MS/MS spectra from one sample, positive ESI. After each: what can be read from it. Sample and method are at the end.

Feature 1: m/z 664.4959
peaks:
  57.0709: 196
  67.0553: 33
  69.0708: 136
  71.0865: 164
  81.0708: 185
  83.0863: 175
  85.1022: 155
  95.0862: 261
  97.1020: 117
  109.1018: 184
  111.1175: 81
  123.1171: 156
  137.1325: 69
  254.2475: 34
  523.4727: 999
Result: phosphatidylethanolamine; PE 30:0; C35H70NO8P; [M+H]+. It comes off at 88.1 min.
Assigned peaks: 137.1325 = C10H17+ | 123.1171 = C9H15+ | 111.1175 = C8H15+ | 109.1018 = C8H13+ | 97.1020 = C7H13+ | 95.0862 = C7H11+ | 85.1022 = C6H13+ | 83.0863 = C6H11+ | 81.0708 = C6H9+ | 71.0865 = C5H11+ | 69.0708 = C5H9+ | 57.0709 = C4H9+

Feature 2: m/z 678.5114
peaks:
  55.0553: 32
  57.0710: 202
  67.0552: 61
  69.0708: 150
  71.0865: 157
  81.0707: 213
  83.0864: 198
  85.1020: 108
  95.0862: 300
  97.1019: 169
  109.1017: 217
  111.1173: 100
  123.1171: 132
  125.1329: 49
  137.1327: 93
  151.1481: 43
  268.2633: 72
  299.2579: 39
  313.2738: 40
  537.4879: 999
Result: phosphatidylethanolamine; PE 31:0; C36H72NO8P; [M+H]+. It comes off at 88.1 min.
Assigned peaks: 151.1481 = C11H19+ | 137.1327 = C10H17+ | 125.1329 = C9H17+ | 123.1171 = C9H15+ | 111.1173 = C8H15+ | 109.1017 = C8H13+ | 97.1019 = C7H13+ | 95.0862 = C7H11+ | 85.1020 = C6H13+ | 83.0864 = C6H11+ | 81.0707 = C6H9+ | 71.0865 = C5H11+ | 69.0708 = C5H9+ | 67.0552 = C5H7+ | 57.0710 = C4H9+

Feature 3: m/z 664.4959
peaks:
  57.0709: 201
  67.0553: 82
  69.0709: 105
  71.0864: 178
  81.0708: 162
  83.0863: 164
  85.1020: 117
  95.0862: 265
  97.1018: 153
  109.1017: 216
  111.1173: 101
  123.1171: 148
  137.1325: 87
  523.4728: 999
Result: Level 3: PE 30:0 | C35H70NO8P | [M+H]+. It comes off at 88.1 min.
Assigned peaks: 137.1325 = C10H17+ | 123.1171 = C9H15+ | 111.1173 = C8H15+ | 109.1017 = C8H13+ | 97.1018 = C7H13+ | 95.0862 = C7H11+ | 85.1020 = C6H13+ | 83.0863 = C6H11+ | 81.0708 = C6H9+ | 71.0864 = C5H11+ | 69.0709 = C5H9+ | 67.0553 = C5H7+ | 57.0709 = C4H9+

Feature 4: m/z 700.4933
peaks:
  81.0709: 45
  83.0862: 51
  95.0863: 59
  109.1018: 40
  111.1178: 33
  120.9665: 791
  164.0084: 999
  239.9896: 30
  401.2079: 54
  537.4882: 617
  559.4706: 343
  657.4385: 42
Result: C36H72NNaO8P+; most likely C36H72NO8P as [M+Na]+. No structure assigned. It comes off at 88.1 min.
Assigned peaks: 537.4882 = C32H66NaO4+ | 401.2079 = C18H35NaO6P+ | 164.0084 = C2H8NNaO4P+ | 109.1018 = C8H13+ | 95.0863 = C7H11+ | 83.0862 = C6H11+ | 81.0709 = C6H9+

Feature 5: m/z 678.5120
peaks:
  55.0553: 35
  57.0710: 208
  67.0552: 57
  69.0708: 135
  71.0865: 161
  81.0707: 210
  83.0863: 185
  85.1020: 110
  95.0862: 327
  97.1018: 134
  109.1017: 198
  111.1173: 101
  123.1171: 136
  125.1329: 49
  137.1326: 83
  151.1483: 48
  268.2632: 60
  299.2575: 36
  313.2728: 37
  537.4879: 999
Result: [M+H]+ of PE 31:0, C36H72NO8P (rule-based lipid annotation). It comes off at 88.2 min.
Assigned peaks: 151.1483 = C11H19+ | 137.1326 = C10H17+ | 125.1329 = C9H17+ | 123.1171 = C9H15+ | 111.1173 = C8H15+ | 109.1017 = C8H13+ | 97.1018 = C7H13+ | 95.0862 = C7H11+ | 85.1020 = C6H13+ | 83.0863 = C6H11+ | 81.0707 = C6H9+ | 71.0865 = C5H11+ | 69.0708 = C5H9+ | 67.0552 = C5H7+ | 57.0710 = C4H9+

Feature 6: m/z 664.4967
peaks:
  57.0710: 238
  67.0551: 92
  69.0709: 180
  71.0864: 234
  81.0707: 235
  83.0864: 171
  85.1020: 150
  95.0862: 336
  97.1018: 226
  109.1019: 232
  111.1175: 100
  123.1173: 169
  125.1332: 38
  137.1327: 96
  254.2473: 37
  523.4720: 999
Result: [M+H]+ of PE 30:0, C35H70NO8P (rule-based lipid annotation). It comes off at 88.2 min.
Assigned peaks: 137.1327 = C10H17+ | 123.1173 = C9H15+ | 111.1175 = C8H15+ | 109.1019 = C8H13+ | 97.1018 = C7H13+ | 95.0862 = C7H11+ | 85.1020 = C6H13+ | 83.0864 = C6H11+ | 81.0707 = C6H9+ | 71.0864 = C5H11+ | 69.0709 = C5H9+ | 67.0551 = C5H7+ | 57.0710 = C4H9+

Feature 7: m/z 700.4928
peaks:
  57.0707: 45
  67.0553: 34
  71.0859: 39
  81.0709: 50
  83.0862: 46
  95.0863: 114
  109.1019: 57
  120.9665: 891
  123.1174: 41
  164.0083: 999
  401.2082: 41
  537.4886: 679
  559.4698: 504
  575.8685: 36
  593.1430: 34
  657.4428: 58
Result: C36H72NNaO8P+; most likely C36H72NO8P as [M+Na]+. No structure assigned. Likely class: Glycerophospholipids. It comes off at 88.2 min.
Assigned peaks: 537.4886 = C32H66NaO4+ | 401.2082 = C18H35NaO6P+ | 164.0083 = C2H8NNaO4P+ | 123.1174 = C9H15+ | 109.1019 = C8H13+ | 95.0863 = C7H11+ | 83.0862 = C6H11+ | 81.0709 = C6H9+ | 57.0707 = C4H9+

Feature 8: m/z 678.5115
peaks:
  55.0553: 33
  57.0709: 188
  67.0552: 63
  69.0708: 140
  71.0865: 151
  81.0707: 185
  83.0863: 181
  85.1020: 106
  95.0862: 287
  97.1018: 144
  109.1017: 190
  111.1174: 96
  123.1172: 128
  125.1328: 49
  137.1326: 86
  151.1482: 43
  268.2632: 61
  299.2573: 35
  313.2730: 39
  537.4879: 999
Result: Lipid: PE 31:0 (C36H72NO8P, [M+H]+). It comes off at 88.2 min.
Assigned peaks: 151.1482 = C11H19+ | 137.1326 = C10H17+ | 125.1328 = C9H17+ | 123.1172 = C9H15+ | 111.1174 = C8H15+ | 109.1017 = C8H13+ | 97.1018 = C7H13+ | 95.0862 = C7H11+ | 85.1020 = C6H13+ | 83.0863 = C6H11+ | 81.0707 = C6H9+ | 71.0865 = C5H11+ | 69.0708 = C5H9+ | 67.0552 = C5H7+ | 57.0709 = C4H9+

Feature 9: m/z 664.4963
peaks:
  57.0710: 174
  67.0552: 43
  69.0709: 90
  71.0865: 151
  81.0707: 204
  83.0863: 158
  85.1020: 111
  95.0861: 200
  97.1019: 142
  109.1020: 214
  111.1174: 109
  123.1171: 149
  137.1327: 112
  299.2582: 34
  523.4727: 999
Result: PE 30:0, C35H70NO8P, [M+H]+; phosphatidylethanolamine by its class-specific fragments. It comes off at 88.2 min.
Assigned peaks: 137.1327 = C10H17+ | 123.1171 = C9H15+ | 111.1174 = C8H15+ | 109.1020 = C8H13+ | 97.1019 = C7H13+ | 95.0861 = C7H11+ | 85.1020 = C6H13+ | 83.0863 = C6H11+ | 81.0707 = C6H9+ | 71.0865 = C5H11+ | 69.0709 = C5H9+ | 67.0552 = C5H7+ | 57.0710 = C4H9+

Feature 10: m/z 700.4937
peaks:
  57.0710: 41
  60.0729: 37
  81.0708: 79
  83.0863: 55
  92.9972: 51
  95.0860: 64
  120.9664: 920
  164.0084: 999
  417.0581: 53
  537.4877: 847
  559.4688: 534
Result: C36H72NNaO8P+; most likely C36H72NO8P as [M+Na]+. No structure assigned. Likely class: Glycerophospholipids. It comes off at 88.2 min.
Assigned peaks: 537.4877 = C32H66NaO4+ | 164.0084 = C2H8NNaO4P+ | 95.0860 = C7H11+ | 83.0863 = C6H11+ | 81.0708 = C6H9+ | 57.0710 = C4H9+

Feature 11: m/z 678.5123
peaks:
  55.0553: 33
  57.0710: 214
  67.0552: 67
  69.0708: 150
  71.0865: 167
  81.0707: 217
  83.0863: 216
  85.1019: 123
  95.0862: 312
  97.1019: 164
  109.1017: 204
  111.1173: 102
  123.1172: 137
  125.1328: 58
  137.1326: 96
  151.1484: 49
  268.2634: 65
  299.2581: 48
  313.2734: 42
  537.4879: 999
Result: PE 31:0, C36H72NO8P, [M+H]+; phosphatidylethanolamine by its class-specific fragments. Sum composition; the individual chains are not resolved. It comes off at 88.2 min.
Assigned peaks: 151.1484 = C11H19+ | 137.1326 = C10H17+ | 125.1328 = C9H17+ | 123.1172 = C9H15+ | 111.1173 = C8H15+ | 109.1017 = C8H13+ | 97.1019 = C7H13+ | 95.0862 = C7H11+ | 85.1019 = C6H13+ | 83.0863 = C6H11+ | 81.0707 = C6H9+ | 71.0865 = C5H11+ | 69.0708 = C5H9+ | 67.0552 = C5H7+ | 57.0710 = C4H9+

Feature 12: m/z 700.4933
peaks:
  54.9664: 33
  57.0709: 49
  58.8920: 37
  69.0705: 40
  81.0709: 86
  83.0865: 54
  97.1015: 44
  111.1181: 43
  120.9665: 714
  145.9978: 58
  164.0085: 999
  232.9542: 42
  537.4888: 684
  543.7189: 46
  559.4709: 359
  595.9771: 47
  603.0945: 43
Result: C36H72NNaO8P+; most likely C36H72NO8P as [M+Na]+. No structure assigned. It comes off at 88.2 min.
Assigned peaks: 537.4888 = C32H66NaO4+ | 164.0085 = C2H8NNaO4P+ | 145.9978 = C2H6NNaO3P+ | 111.1181 = C8H15+ | 97.1015 = C7H13+ | 83.0865 = C6H11+ | 81.0709 = C6H9+ | 57.0709 = C4H9+

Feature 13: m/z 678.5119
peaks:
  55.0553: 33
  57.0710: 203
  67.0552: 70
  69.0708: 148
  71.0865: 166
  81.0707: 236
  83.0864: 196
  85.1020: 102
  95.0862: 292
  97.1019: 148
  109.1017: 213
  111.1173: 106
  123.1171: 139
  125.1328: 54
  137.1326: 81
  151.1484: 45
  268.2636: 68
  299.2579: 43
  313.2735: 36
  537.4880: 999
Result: Level 3: PE 31:0 | C36H72NO8P | [M+H]+. It comes off at 88.2 min.
Assigned peaks: 151.1484 = C11H19+ | 137.1326 = C10H17+ | 125.1328 = C9H17+ | 123.1171 = C9H15+ | 111.1173 = C8H15+ | 109.1017 = C8H13+ | 97.1019 = C7H13+ | 95.0862 = C7H11+ | 85.1020 = C6H13+ | 83.0864 = C6H11+ | 81.0707 = C6H9+ | 71.0865 = C5H11+ | 69.0708 = C5H9+ | 67.0552 = C5H7+ | 57.0710 = C4H9+

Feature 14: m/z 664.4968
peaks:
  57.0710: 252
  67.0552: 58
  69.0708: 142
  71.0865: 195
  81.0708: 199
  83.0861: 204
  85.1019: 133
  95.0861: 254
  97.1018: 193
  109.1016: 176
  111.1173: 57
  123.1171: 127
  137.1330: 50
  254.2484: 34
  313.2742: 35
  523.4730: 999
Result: Lipid: PE 30:0 (C35H70NO8P, [M+H]+). It comes off at 88.2 min.
Assigned peaks: 137.1330 = C10H17+ | 123.1171 = C9H15+ | 111.1173 = C8H15+ | 109.1016 = C8H13+ | 97.1018 = C7H13+ | 95.0861 = C7H11+ | 85.1019 = C6H13+ | 83.0861 = C6H11+ | 81.0708 = C6H9+ | 71.0865 = C5H11+ | 69.0708 = C5H9+ | 67.0552 = C5H7+ | 57.0710 = C4H9+

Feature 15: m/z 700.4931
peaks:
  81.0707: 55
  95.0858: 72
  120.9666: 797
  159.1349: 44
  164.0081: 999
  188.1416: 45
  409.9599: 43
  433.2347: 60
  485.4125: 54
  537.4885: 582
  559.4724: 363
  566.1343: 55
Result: C36H72NNaO8P+; most likely C36H72NO8P as [M+Na]+. No structure assigned. Likely class: Glycerophospholipids. It comes off at 88.2 min.
Assigned peaks: 559.4724 = C34H64NaO4+ | 537.4885 = C32H66NaO4+ | 485.4125 = C27H59NaO3P+ | 433.2347 = C19H39NaO7P+ | 188.1416 = C11H19NNa+ | 95.0858 = C7H11+ | 81.0707 = C6H9+

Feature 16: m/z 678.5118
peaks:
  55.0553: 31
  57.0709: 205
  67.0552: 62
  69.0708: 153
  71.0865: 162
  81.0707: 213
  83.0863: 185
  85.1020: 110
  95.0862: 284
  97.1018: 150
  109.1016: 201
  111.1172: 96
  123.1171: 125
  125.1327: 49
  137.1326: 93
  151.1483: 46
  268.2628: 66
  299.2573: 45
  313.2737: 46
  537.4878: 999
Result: Level 3: PE 31:0 | C36H72NO8P | [M+H]+. It comes off at 88.2 min.
Assigned peaks: 151.1483 = C11H19+ | 137.1326 = C10H17+ | 125.1327 = C9H17+ | 123.1171 = C9H15+ | 111.1172 = C8H15+ | 109.1016 = C8H13+ | 97.1018 = C7H13+ | 95.0862 = C7H11+ | 85.1020 = C6H13+ | 83.0863 = C6H11+ | 81.0707 = C6H9+ | 71.0865 = C5H11+ | 69.0708 = C5H9+ | 67.0552 = C5H7+ | 57.0709 = C4H9+

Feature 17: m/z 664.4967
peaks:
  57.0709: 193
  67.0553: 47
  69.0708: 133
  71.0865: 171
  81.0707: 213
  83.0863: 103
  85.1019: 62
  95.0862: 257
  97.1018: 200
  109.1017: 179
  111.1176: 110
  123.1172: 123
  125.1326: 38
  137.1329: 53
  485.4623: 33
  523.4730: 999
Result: Fragments are those of a phosphatidylethanolamine. Mass fits PE 30:0, C35H70NO8P, as [M+H]+. It comes off at 88.3 min.
Assigned peaks: 137.1329 = C10H17+ | 123.1172 = C9H15+ | 111.1176 = C8H15+ | 109.1017 = C8H13+ | 97.1018 = C7H13+ | 95.0862 = C7H11+ | 85.1019 = C6H13+ | 83.0863 = C6H11+ | 81.0707 = C6H9+ | 71.0865 = C5H11+ | 69.0708 = C5H9+ | 67.0553 = C5H7+ | 57.0709 = C4H9+

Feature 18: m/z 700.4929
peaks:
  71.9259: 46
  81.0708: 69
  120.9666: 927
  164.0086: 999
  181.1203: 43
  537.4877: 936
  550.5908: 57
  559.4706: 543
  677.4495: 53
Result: C36H72NNaO8P+; most likely C36H72NO8P as [M+Na]+. No structure assigned. Likely class: Glycerophospholipids. It comes off at 88.3 min.
Assigned peaks: 537.4877 = C32H66NaO4+ | 181.1203 = C9H18NaO2+ | 164.0086 = C2H8NNaO4P+ | 81.0708 = C6H9+

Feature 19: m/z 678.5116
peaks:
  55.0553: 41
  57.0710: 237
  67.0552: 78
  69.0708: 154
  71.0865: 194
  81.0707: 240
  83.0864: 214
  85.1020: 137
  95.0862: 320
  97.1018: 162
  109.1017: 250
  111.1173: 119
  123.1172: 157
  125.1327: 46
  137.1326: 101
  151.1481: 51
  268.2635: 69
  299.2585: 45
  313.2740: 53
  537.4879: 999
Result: [M+H]+ of PE 31:0, C36H72NO8P (rule-based lipid annotation). Sum composition; the individual chains are not resolved. It comes off at 88.3 min.
Assigned peaks: 151.1481 = C11H19+ | 137.1326 = C10H17+ | 125.1327 = C9H17+ | 123.1172 = C9H15+ | 111.1173 = C8H15+ | 109.1017 = C8H13+ | 97.1018 = C7H13+ | 95.0862 = C7H11+ | 85.1020 = C6H13+ | 83.0864 = C6H11+ | 81.0707 = C6H9+ | 71.0865 = C5H11+ | 69.0708 = C5H9+ | 67.0552 = C5H7+ | 57.0710 = C4H9+ | 55.0553 = C4H7+

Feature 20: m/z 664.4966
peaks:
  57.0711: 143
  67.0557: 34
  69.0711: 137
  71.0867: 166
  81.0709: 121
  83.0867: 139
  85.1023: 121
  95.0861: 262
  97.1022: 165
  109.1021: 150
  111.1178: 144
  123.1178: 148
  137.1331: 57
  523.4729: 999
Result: phosphatidylethanolamine; PE 30:0; C35H70NO8P; [M+H]+. It comes off at 88.3 min.
Assigned peaks: 137.1331 = C10H17+ | 123.1178 = C9H15+ | 111.1178 = C8H15+ | 109.1021 = C8H13+ | 97.1022 = C7H13+ | 95.0861 = C7H11+ | 85.1023 = C6H13+ | 83.0867 = C6H11+ | 81.0709 = C6H9+ | 71.0867 = C5H11+ | 69.0711 = C5H9+ | 57.0711 = C4H9+

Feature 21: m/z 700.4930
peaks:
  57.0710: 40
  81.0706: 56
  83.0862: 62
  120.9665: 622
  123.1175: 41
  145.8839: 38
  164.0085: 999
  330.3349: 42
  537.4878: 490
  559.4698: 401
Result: C36H72NNaO8P+; most likely C36H72NO8P as [M+Na]+. No structure assigned. Likely class: Glycerophospholipids. It comes off at 88.3 min.
Assigned peaks: 537.4878 = C32H66NaO4+ | 164.0085 = C2H8NNaO4P+ | 123.1175 = C9H15+ | 83.0862 = C6H11+ | 81.0706 = C6H9+

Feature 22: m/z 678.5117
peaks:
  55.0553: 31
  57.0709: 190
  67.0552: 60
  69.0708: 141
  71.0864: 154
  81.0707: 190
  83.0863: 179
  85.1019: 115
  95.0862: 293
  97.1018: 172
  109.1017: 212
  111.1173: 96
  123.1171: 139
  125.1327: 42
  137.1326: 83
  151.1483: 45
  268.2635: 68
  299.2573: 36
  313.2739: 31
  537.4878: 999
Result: [M+H]+ of PE 31:0, C36H72NO8P (rule-based lipid annotation). It comes off at 88.3 min.
Assigned peaks: 151.1483 = C11H19+ | 137.1326 = C10H17+ | 125.1327 = C9H17+ | 123.1171 = C9H15+ | 111.1173 = C8H15+ | 109.1017 = C8H13+ | 97.1018 = C7H13+ | 95.0862 = C7H11+ | 85.1019 = C6H13+ | 83.0863 = C6H11+ | 81.0707 = C6H9+ | 71.0864 = C5H11+ | 69.0708 = C5H9+ | 67.0552 = C5H7+ | 57.0709 = C4H9+

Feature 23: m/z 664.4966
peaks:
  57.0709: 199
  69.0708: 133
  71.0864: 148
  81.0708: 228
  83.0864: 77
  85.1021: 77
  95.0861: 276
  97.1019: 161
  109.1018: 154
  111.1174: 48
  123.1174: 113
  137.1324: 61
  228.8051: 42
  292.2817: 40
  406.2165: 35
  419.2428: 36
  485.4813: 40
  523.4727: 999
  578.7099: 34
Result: Lipid: PE 30:0 (C35H70NO8P, [M+H]+). Sum composition; the individual chains are not resolved. It comes off at 88.3 min.
Assigned peaks: 137.1324 = C10H17+ | 123.1174 = C9H15+ | 111.1174 = C8H15+ | 109.1018 = C8H13+ | 97.1019 = C7H13+ | 95.0861 = C7H11+ | 85.1021 = C6H13+ | 83.0864 = C6H11+ | 81.0708 = C6H9+ | 71.0864 = C5H11+ | 69.0708 = C5H9+ | 57.0709 = C4H9+

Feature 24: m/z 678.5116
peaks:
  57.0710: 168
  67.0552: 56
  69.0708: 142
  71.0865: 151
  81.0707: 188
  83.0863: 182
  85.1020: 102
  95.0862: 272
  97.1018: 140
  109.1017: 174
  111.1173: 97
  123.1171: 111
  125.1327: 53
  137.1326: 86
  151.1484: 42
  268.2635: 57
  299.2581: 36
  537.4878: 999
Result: PE 31:0, C36H72NO8P, [M+H]+; phosphatidylethanolamine by its class-specific fragments. It comes off at 88.3 min.
Assigned peaks: 151.1484 = C11H19+ | 137.1326 = C10H17+ | 125.1327 = C9H17+ | 123.1171 = C9H15+ | 111.1173 = C8H15+ | 109.1017 = C8H13+ | 97.1018 = C7H13+ | 95.0862 = C7H11+ | 85.1020 = C6H13+ | 83.0863 = C6H11+ | 81.0707 = C6H9+ | 71.0865 = C5H11+ | 69.0708 = C5H9+ | 67.0552 = C5H7+ | 57.0710 = C4H9+

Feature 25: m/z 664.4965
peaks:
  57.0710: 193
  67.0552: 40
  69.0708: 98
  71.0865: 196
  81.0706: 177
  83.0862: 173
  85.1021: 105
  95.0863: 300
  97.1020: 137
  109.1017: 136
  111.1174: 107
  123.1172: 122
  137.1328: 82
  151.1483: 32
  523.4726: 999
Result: Fragments are those of a phosphatidylethanolamine. Mass fits PE 30:0, C35H70NO8P, as [M+H]+. It comes off at 88.3 min.
Assigned peaks: 137.1328 = C10H17+ | 123.1172 = C9H15+ | 111.1174 = C8H15+ | 109.1017 = C8H13+ | 97.1020 = C7H13+ | 95.0863 = C7H11+ | 85.1021 = C6H13+ | 83.0862 = C6H11+ | 81.0706 = C6H9+ | 71.0865 = C5H11+ | 69.0708 = C5H9+ | 57.0710 = C4H9+

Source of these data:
Organism or sample type: Streptomyces coelicolor
Acquired on: Diones UltiMate 3000
Study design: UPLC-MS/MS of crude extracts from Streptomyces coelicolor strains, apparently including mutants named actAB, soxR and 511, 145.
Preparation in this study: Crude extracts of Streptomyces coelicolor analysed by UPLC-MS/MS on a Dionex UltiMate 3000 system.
Study: Streptomyces data August 2019
Keywords: Streptomyces
Accession: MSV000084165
